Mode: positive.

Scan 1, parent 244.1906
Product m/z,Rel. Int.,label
55.0545,13.2,C4H7+ (loss of C9H19NO3)
57.0701,7.3,C4H9+ (loss of C9H17NO3)
67.0543,9.9,C5H7+ (loss of C8H19NO3)
69.0698,18.6,C5H9+ (loss of C8H17NO3)
71.0491,5.5,C4H7O+ (loss of C9H19NO2)
71.0855,5.6,C5H11+ (loss of C8H15NO3)
81.0699,37.0,C6H9+ (loss of C7H17NO3)
83.0855,46.0,C6H11+ (loss of C7H15NO3)
85.0646,6.7,C5H9O+ (loss of C8H17NO2)
93.0698,11.5,C7H9+ (loss of C6H17NO3)
95.0854,22.2,C7H11+ (loss of C6H15NO3)
97.0650,9.5,C6H9O+ (loss of C7H17NO2)
97.1012,38.8,C7H13+ (loss of C6H13NO3)
99.0802,4.6,C6H11O+ (loss of C7H15NO2)
100.0755,4.9,C5H10NO+ (loss of C8H16O2)
107.0854,20.8,C8H11+ (loss of C5H15NO3)
109.1010,6.8,C8H13+ (loss of C5H13NO3)
111.0804,11.4,C7H11O+ (loss of C6H15NO2)
111.1169,6.2,C8H15+ (loss of C5H11NO3)
121.1011,23.7,C9H13+ (loss of C4H13NO3)
123.1165,4.8,C9H15+ (loss of C4H11NO3)
125.0962,10.3,C8H13O+ (loss of C5H13NO2)
133.1012,6.8,C10H13+ (loss of C3H13NO3)
135.1165,5.1,C10H15+ (loss of C3H11NO3)
163.1479,67.3,C12H19+ (loss of CH7NO3)
164.1512,4.9,
173.1325,6.6,C13H17+ (loss of H9NO3)
180.1745,20.9,C12H22N+ (loss of CH2O2 + H2O)
180.9549,4.8,
181.1586,52.5,C12H21O+ (loss of CH5NO2)
198.1852,11.7,C12H24NO+ (loss of CH2O2)
209.1535,6.1,C13H21O2+ (loss of H2O + NH3)
226.1799,100.0,C13H24NO2+ (loss of H2O)
227.1659,6.7,
227.1812,7.0,
244.1890,8.5,precursor
ID: C13H26NO3+; most likely C13H25NO3 as [M+H]+. No structure assigned. Observed at 8.6 min.
Possible structures for C13H25NO3 [M+H]+ (probability): 13-amino-13-oxotridecanoic acid, NC(=O)CCCCCCCCCCCC(=O)O (in silico) 14% | not listed 86%

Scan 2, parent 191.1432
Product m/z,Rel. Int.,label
79.0542,13.6,C6H7+ (loss of C7H12O)
81.0700,13.8,C6H9+ (loss of C7H10O)
93.0699,17.2,C7H9+ (loss of C6H10O)
95.0854,15.9,C7H11+ (loss of C6H8O)
105.0697,14.4,C8H9+ (loss of C5H10O)
107.0852,28.8,C8H11+ (loss of C5H8O)
108.0558,14.7,
108.9040,18.0,
119.0492,12.9,C8H7O+ (loss of C5H12)
121.1010,13.8,C9H13+ (loss of C4H6O)
123.9643,21.5,
131.0857,30.0,C10H11+ (loss of C3H8O)
133.0646,16.2,C9H9O+ (loss of C4H10)
133.1012,22.1,C10H13+ (loss of C3H6O)
135.0806,7.1,C9H11O+ (loss of C4H8)
135.1167,12.0,C10H15+ (loss of C3H4O)
145.1017,6.9,C11H13+ (loss of C2H6O)
146.9793,5.6,
147.1168,21.3,C11H15+ (loss of C2H4O)
148.0864,5.6,
149.0235,26.8,
149.0823,35.1,
149.0960,15.0,C10H13O+ (loss of C3H6)
149.1321,5.5,C11H17+ (loss of C2H2O)
149.9308,13.9,
150.0268,37.5,
150.0550,5.8,
150.0659,18.6,
150.0773,11.5,
150.0904,6.0,
150.1024,16.0,
151.0979,6.5,
173.0825,7.2,
173.0963,12.4,
173.1326,57.2,C13H17+ (loss of H2O)
191.1431,100.0,precursor
ID: The ion is C13H19O+. Observed at 8.7 min.

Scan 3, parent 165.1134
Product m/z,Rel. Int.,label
59.0606,7.4,C2H7N2+ (loss of C6H6N2)
81.0699,2.8,
83.0603,26.0,C4H7N2+ (loss of C4H6N2)
84.0445,2.5,
93.0700,1.2,
95.0488,1.7,
95.0854,3.8,
105.0334,1.9,
106.0366,3.2,
107.0602,13.3,C6H7N2+ (loss of C2H6N2)
109.1010,2.5,
115.9640,2.3,
119.0858,2.5,
120.0806,2.1,
122.0712,2.5,
123.0441,2.2,
123.0664,1.3,
123.0807,4.2,
123.0903,2.6,
124.0393,2.1,
124.0507,2.5,
124.0868,100.0,C6H10N3+ (loss of C2H3N)
125.0710,5.3,
125.0821,12.3,C5H9N4+ (loss of C3H4)
125.0902,1.6,
133.0284,2.0,
137.0598,1.5,
137.0962,2.8,
142.9668,25.0,
147.0803,2.0,
148.0867,27.7,C8H10N3+ (loss of NH3)
149.0707,2.4,
149.0821,2.1,
165.1136,45.5,precursor
ID: The ion is C8H13N4+. Observed at 8.7 min.

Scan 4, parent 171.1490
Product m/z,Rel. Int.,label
55.0545,2.6,C4H7+ (loss of C5H12N2O)
57.0701,1.3,
67.0542,0.8,
69.0700,1.5,
71.0492,0.6,
72.0444,31.5,C3H6NO+ (loss of C6H13N)
73.0476,0.6,
81.0699,0.6,
83.0854,8.1,C6H11+ (loss of C3H8N2O)
84.0443,12.3,C4H6NO+ (loss of C5H13N)
89.0708,58.3,C3H9N2O+ (loss of C6H10)
90.0741,1.2,
92.0493,1.1,
93.0525,0.6,
93.0573,0.7,
93.0698,0.8,
97.1010,0.6,
107.0851,1.0,
109.1011,1.0,
111.0438,0.7,
125.0959,1.0,
130.0498,22.1,
130.0862,1.2,
130.1588,4.2,
131.0530,1.3,
148.9768,1.2,
153.0909,1.4,
171.1490,100.0,precursor
ID: C9H19N2O+; most likely C9H18N2O as [M+H]+. No structure assigned. Observed at 8.6 min.
Possible structures for C9H18N2O [M+H]+ (probability): 3-Cyclohexyl-1,1-dimethylurea, CN(C)C(=O)NC1CCCCC1 14% | not listed 86%

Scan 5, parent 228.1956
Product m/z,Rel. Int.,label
55.0545,14.2,C4H7+ (loss of C9H19NO2)
67.0543,23.5,C5H7+ (loss of C8H19NO2)
69.0699,20.8,C5H9+ (loss of C8H17NO2)
81.0698,39.8,C6H9+ (loss of C7H17NO2)
83.0854,44.0,C6H11+ (loss of C7H15NO2)
85.0647,7.7,C5H9O+ (loss of C8H17NO)
93.0698,10.5,C7H9+ (loss of C6H17NO2)
95.0855,100.0,C7H11+ (loss of C6H15NO2)
97.0648,9.7,C6H9O+ (loss of C7H17NO)
97.1011,31.1,C7H13+ (loss of C6H13NO2)
107.0854,7.8,C8H11+ (loss of C5H15NO2)
109.1011,62.6,C8H13+ (loss of C5H13NO2)
111.0803,13.0,C7H11O+ (loss of C6H15NO)
116.9516,26.7,
117.9595,22.3,
118.9673,15.5,
119.0855,16.8,C9H11+ (loss of C4H15NO2)
119.9751,35.1,
123.1167,9.7,C9H15+ (loss of C4H11NO2)
133.1011,19.3,C10H13+ (loss of C3H13NO2)
134.9622,24.1,
135.9704,8.7,
137.0959,10.4,
141.9833,15.7,
142.9912,19.9,
145.9541,9.8,
147.1167,12.2,C11H15+ (loss of C2H11NO2)
149.1323,7.5,C11H17+ (loss of C2H9NO2)
151.1480,10.4,C11H19+ (loss of C2H7NO2)
163.9647,79.9,
175.1480,76.4,C13H19+ (loss of 2 H2O + NH3)
181.9753,10.5,
186.9808,43.6,
193.1586,39.5,C13H21O+ (loss of H2O + NH3)
211.1692,15.0,C13H23O2+ (loss of NH3)
228.1961,19.0,precursor
ID: The ion is C13H26NO2+. Observed at 8.7 min.

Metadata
MS platform: Q Exactive
Method: C18 positive ESI Q Exactive Plus
Run type: standard
Dataset: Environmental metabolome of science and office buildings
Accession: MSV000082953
